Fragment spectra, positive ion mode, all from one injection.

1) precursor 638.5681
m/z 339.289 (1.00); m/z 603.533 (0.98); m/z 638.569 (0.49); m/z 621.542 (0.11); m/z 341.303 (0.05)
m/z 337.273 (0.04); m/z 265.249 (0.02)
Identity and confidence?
Fragments are those of a diacylglycerol. Mass fits DG 18:1_18:1, C39H72O5, as [M+NH4]+. tR 8.0 min.
Peak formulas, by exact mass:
337.273: C21H37O3+
339.289: C21H39O3+
603.533: C39H71O4+
638.569: C39H76NO5+ (precursor)

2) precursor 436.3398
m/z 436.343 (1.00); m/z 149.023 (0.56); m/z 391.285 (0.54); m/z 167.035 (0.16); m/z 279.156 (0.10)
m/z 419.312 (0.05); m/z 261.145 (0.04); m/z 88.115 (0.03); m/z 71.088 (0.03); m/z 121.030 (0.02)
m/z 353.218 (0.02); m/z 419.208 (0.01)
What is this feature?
Likely formula C26H42O4 ([M+NH4]+, ion C26H46NO4+). tR 8.0 min.
Peak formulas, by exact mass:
149.023: C8H5O3+
167.035: C8H7O4+
391.285: C24H39O4+
436.343: C26H46NO4+ (precursor)

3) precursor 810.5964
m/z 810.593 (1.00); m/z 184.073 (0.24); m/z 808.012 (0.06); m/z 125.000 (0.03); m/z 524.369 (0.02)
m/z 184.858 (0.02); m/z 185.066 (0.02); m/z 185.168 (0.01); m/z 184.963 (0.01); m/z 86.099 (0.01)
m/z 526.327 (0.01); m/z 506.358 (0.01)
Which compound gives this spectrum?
[M+H]+ of PC 38:4, C46H84NO8P (rule-based lipid annotation). tR 6.8 min.
Peak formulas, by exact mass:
125.000: C2H6O4P+
184.073: C5H15NO4P+
524.369: C26H55NO7P+
810.593: C46H85NO8P+ (precursor)

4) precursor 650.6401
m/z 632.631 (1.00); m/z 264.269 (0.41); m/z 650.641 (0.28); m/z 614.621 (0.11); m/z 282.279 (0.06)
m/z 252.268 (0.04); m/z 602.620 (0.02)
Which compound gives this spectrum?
Head-group and chain ions give ceramide: Cer 18:1;O2/24:0, C42H83NO3, [M+H]+. Double-bond positions are not determined. tR 8.9 min.
Peak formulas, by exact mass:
264.269: C18H34N+
282.279: C18H36NO+
614.621: C42H80NO+
632.631: C42H82NO2+
650.641: C42H84NO3+ (precursor)

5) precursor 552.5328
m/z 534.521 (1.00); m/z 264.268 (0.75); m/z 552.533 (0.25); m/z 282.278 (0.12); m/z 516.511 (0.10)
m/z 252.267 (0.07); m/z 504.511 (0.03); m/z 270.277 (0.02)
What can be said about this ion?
ceramide; Cer 18:1;O2/17:0; C35H69NO3; [M+H]+. Double-bond positions are not determined. tR 7.2 min.
Peak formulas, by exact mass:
264.268: C18H34N+
282.278: C18H36NO+
552.533: C35H70NO3+ (precursor)

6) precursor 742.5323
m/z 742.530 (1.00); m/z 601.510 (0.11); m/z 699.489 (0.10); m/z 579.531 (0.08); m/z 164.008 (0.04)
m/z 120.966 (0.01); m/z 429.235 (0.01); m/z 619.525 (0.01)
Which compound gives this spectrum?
No annotation. tR 7.3 min.

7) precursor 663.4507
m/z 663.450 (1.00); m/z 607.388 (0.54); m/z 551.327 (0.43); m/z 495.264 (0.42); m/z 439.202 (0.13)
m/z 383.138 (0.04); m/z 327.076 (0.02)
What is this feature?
Putatively Tris(2,4-di-tert-butylphenyl)phosphate (C42H63O4P, [M+H]+): P(=O)(Oc1ccc(C(C)(C)C)cc1C(C)(C)C)(Oc1ccc(C(C)(C)C)cc1C(C)(C)C)Oc1ccc(C(C)(C)C)cc1C(C)(C)C. tR 7.6 min.
Peak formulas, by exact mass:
439.202: C26H32O4P+
495.264: C30H40O4P+
551.327: C34H48O4P+
663.450: C42H64O4P+ (precursor)

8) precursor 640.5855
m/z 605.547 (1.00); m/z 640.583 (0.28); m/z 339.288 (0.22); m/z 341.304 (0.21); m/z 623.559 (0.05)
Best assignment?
Level 3: DG 18:0_18:1 | C39H74O5 | [M+NH4]+. tR 8.5 min.
Peak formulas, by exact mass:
339.288: C21H39O3+
341.304: C21H41O3+
623.559: C39H75O5+
640.583: C39H78NO5+ (precursor)

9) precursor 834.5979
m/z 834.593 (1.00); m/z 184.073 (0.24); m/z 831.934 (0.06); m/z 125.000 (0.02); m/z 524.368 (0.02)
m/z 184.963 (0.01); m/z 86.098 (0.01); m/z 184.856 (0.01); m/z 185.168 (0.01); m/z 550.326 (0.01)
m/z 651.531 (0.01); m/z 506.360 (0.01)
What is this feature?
Level 3: PC 40:6 | C48H84NO8P | [M+H]+. Sum composition; the individual chains are not resolved. tR 6.7 min.
Peak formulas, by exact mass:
125.000: C2H6O4P+
184.073: C5H15NO4P+
834.593: C48H85NO8P+ (precursor)

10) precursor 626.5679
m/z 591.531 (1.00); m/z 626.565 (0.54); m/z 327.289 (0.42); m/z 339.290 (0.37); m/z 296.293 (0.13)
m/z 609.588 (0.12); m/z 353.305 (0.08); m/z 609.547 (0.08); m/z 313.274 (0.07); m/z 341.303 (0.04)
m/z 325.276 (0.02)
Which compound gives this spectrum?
[M+NH4]+ of DG 17:0_18:1, C38H72O5 (rule-based lipid annotation). tR 8.2 min.
Peak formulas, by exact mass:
313.274: C19H37O3+
327.289: C20H39O3+
339.290: C21H39O3+
353.305: C22H41O3+
609.547: C38H73O5+
626.565: C38H76NO5+ (precursor)

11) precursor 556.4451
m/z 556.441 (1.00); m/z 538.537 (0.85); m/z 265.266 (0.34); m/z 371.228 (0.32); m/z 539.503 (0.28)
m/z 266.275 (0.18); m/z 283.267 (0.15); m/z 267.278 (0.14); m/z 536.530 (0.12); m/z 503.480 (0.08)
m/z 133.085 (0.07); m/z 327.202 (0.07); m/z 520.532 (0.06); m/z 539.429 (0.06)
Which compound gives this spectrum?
No annotation. tR 7.1 min.

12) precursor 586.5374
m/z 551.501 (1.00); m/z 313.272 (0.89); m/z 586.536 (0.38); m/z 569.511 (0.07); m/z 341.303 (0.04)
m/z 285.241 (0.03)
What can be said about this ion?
Lipid: DG 16:0_16:0 (C35H68O5, [M+NH4]+). tR 7.9 min.
Peak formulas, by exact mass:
551.501: C35H67O4+
569.511: C35H69O5+
586.536: C35H72NO5+ (precursor)

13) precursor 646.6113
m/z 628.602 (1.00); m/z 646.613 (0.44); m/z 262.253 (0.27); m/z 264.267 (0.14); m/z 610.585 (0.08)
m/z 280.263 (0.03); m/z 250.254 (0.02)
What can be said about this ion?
Likely formula C42H79NO3 ([M+H]+, ion C42H80NO3+). tR 8.1 min.
Peak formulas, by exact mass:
262.253: C18H32N+
628.602: C42H78NO2+
646.613: C42H80NO3+ (precursor)

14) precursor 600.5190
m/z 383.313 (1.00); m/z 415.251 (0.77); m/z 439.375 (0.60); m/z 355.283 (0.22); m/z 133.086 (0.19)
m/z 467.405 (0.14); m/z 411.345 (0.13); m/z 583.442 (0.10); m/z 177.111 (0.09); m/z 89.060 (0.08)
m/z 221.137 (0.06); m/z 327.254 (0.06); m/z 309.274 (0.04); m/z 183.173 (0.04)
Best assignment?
Lipid: TG 32:0 (C35H66O6, [M+NH4]+). Sum composition; the individual chains are not resolved. tR 7.8 min.
Peak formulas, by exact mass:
327.254: C19H35O4+
355.283: C21H39O4+

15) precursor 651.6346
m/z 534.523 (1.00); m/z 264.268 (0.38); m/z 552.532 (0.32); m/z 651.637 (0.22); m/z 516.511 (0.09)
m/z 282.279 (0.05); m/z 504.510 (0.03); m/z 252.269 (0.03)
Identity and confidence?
Lipid Cer 41:2;O2 (C41H79NO3, [M+NH4]+); chains and positions are not fixed. tR 7.1 min.
Peak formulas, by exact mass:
264.268: C18H34N+
282.279: C18H36NO+
534.523: C35H68NO2+
651.637: C41H83N2O3+ (precursor)

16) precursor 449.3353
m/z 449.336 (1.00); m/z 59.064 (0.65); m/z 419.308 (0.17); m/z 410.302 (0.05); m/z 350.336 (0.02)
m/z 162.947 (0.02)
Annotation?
Unassigned. tR 7.6 min.

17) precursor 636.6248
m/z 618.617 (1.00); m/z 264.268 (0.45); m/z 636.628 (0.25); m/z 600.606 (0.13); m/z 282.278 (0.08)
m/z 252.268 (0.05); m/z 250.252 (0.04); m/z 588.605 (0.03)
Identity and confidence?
Head-group and chain ions give ceramide: Cer 18:1;O2/23:0, C41H81NO3, [M+H]+. tR 8.7 min.
Peak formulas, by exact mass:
252.268: C17H34N+
264.268: C18H34N+
282.278: C18H36NO+
600.606: C41H78NO+
618.617: C41H80NO2+
636.628: C41H82NO3+ (precursor)

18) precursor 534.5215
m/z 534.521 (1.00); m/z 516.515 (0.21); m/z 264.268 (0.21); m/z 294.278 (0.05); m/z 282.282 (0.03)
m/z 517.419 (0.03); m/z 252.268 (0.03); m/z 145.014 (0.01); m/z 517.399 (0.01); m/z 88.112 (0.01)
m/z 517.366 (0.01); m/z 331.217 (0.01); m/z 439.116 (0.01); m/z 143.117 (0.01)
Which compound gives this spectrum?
[M+H-H2O]+ of Cer 18:1;O2/17:0, C35H69NO3 (rule-based lipid annotation). tR 8.5 min.
Peak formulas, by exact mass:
88.112: C5H14N+
252.268: C17H34N+
264.268: C18H34N+
294.278: C19H36NO+
516.515: C35H66NO+
534.521: C35H68NO2+ (precursor)

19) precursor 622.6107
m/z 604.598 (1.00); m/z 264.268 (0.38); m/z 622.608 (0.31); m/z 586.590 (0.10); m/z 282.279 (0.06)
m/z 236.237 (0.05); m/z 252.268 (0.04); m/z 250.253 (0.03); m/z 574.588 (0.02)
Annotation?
Lipid: Cer 18:1;O2/22:0 (C40H79NO3, [M+H]+). tR 8.5 min.
Peak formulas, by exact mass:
236.237: C16H30N+
264.268: C18H34N+
282.279: C18H36NO+
586.590: C40H76NO+
622.608: C40H80NO3+ (precursor)

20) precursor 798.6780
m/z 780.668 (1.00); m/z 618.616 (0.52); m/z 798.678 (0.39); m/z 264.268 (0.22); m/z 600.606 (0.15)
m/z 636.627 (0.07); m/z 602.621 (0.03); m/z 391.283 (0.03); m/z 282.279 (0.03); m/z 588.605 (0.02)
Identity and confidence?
Likely formula C47H91NO8 ([M+H]+, ion C47H92NO8+). tR 8.1 min.
Peak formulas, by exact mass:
264.268: C18H34N+
600.606: C41H78NO+
618.616: C41H80NO2+
636.627: C41H82NO3+
780.668: C47H90NO7+
798.678: C47H92NO8+ (precursor)

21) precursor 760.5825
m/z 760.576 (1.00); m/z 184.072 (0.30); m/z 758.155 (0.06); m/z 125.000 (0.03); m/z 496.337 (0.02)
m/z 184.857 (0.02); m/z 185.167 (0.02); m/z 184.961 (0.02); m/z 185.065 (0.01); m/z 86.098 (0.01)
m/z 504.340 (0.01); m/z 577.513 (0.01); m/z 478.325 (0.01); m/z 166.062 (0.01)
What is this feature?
Level 3: PC 34:1 | C42H82NO8P | [M+H]+. tR 6.7 min.
Peak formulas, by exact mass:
125.000: C2H6O4P+
760.576: C42H83NO8P+ (precursor)

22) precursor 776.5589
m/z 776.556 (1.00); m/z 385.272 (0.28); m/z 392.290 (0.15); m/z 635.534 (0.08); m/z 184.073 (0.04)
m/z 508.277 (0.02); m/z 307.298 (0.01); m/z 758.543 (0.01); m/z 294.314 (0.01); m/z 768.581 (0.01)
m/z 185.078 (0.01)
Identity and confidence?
Composition C45H79NO7P+; not identified further. tR 7.2 min.
Peak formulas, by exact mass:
184.073: C5H15NO4P+
385.272: C18H42O6P+
776.556: C45H79NO7P+ (precursor)

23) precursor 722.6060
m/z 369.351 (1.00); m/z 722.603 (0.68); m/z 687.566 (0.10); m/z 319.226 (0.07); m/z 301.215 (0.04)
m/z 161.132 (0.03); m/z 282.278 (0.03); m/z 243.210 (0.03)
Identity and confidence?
No confident match or formula. tR 8.5 min.

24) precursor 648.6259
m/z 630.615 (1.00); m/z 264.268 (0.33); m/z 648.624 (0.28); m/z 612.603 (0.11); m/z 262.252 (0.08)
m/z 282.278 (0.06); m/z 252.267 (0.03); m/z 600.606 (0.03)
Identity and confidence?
[M+H]+ of Cer 18:1;O2/24:1, C42H81NO3 (rule-based lipid annotation). tR 8.5 min.
Peak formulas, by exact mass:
264.268: C18H34N+
282.278: C18H36NO+
648.624: C42H82NO3+ (precursor)

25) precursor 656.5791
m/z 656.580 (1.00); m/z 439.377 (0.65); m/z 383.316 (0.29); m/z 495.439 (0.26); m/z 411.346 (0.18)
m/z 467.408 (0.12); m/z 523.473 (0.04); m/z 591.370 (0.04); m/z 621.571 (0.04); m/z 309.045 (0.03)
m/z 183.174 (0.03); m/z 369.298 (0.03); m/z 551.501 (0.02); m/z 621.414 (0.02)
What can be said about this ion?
[M+NH4]+ of TG 36:0, C39H74O6 (rule-based lipid annotation). Sum composition; the individual chains are not resolved. tR 8.7 min.
Peak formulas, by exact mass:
183.174: C12H23O+
369.298: C22H41O4+
383.316: C23H43O4+
411.346: C25H47O4+
439.377: C27H51O4+
467.408: C29H55O4+
495.439: C31H59O4+
523.473: C33H63O4+
656.580: C39H78NO6+ (precursor)

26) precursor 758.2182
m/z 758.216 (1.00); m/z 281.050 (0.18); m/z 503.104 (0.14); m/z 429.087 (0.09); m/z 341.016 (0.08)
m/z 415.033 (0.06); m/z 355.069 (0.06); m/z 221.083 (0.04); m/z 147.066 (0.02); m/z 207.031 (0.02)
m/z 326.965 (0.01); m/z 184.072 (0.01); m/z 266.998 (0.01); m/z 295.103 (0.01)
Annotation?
Unassigned. tR 8.6 min.

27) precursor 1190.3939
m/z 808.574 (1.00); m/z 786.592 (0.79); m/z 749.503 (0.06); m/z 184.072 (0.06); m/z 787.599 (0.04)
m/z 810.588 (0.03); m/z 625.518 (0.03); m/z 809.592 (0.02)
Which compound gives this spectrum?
Unknown. tR 7.0 min.

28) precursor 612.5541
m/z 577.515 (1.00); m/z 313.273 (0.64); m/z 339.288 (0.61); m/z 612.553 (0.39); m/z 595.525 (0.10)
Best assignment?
diacylglycerol; DG 16:0_18:1; C37H70O5; [M+NH4]+. tR 7.9 min.
Peak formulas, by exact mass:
313.273: C19H37O3+
339.288: C21H39O3+
612.553: C37H74NO5+ (precursor)

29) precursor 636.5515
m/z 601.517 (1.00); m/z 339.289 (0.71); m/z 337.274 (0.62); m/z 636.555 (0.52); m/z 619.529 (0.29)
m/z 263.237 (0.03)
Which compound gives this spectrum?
DG 18:1_18:2, C39H70O5, [M+NH4]+; diacylglycerol by its class-specific fragments. Double-bond positions are not determined. tR 7.7 min.
Peak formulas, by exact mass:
337.274: C21H37O3+
339.289: C21H39O3+
601.517: C39H69O4+
619.529: C39H71O5+
636.555: C39H74NO5+ (precursor)

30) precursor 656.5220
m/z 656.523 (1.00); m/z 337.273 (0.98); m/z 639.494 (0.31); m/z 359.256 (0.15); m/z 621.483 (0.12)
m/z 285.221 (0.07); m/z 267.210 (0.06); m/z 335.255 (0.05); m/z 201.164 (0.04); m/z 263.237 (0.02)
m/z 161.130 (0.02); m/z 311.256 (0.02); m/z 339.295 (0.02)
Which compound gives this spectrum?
DG 18:2_20:5, C41H66O5, [M+NH4]+; diacylglycerol by its class-specific fragments. Double-bond positions are not determined. tR 6.8 min.
Peak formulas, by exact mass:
201.164: C15H21+
267.210: C20H27+
285.221: C20H29O+
337.273: C21H37O3+
359.256: C23H35O3+
656.523: C41H70NO5+ (precursor)

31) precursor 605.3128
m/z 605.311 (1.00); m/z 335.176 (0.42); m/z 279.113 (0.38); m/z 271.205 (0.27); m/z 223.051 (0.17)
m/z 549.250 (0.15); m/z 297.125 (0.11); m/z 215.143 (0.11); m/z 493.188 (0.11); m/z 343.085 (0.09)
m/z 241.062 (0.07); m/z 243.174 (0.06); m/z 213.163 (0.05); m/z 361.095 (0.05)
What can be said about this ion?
C33H50O6P2, [M+H]+: Bis (2,4-di-tert-butylphenyl) pentaerythritol diphosphite or an isomer (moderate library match). CC(C)(C)c1ccc(OP2OCC3(COP(Oc4ccc(C(C)(C)C)cc4C(C)(C)C)OC3)CO2)c(C(C)(C)C)c1. tR 7.4 min.
Peak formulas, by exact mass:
213.163: C16H21+
215.143: C15H19O+
223.051: C11H12O3P+
243.174: C17H23O+
271.205: C19H27O+
605.311: C33H51O6P2+ (precursor)

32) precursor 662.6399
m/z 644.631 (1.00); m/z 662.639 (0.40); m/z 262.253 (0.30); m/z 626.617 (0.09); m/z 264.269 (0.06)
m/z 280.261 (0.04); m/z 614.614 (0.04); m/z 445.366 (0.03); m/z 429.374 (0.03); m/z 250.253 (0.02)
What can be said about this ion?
Likely formula C43H83NO3 ([M+H]+, ion C43H84NO3+). tR 8.7 min.
Peak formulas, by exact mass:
262.253: C18H32N+
264.269: C18H34N+
644.631: C43H82NO2+
662.639: C43H84NO3+ (precursor)

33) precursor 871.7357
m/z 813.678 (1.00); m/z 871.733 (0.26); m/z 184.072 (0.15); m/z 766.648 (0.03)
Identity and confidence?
Unknown. tR 7.8 min.

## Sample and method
Organism or sample type: Rattus norvegicus
Study design: Plasma metabolomics of rats selected for high or low response to training (HRT, LRT) or high or low intrinsic running capacity (HCR, LCR). Aged rats were trained or left untrained, and young, mature and old animals were compared.
Time: 106 week of age
Method: RP LC-QTOF
Strain: high responder to training (HRT)
Treatment: untrained control
Sex: Female
Material: plasma
Title: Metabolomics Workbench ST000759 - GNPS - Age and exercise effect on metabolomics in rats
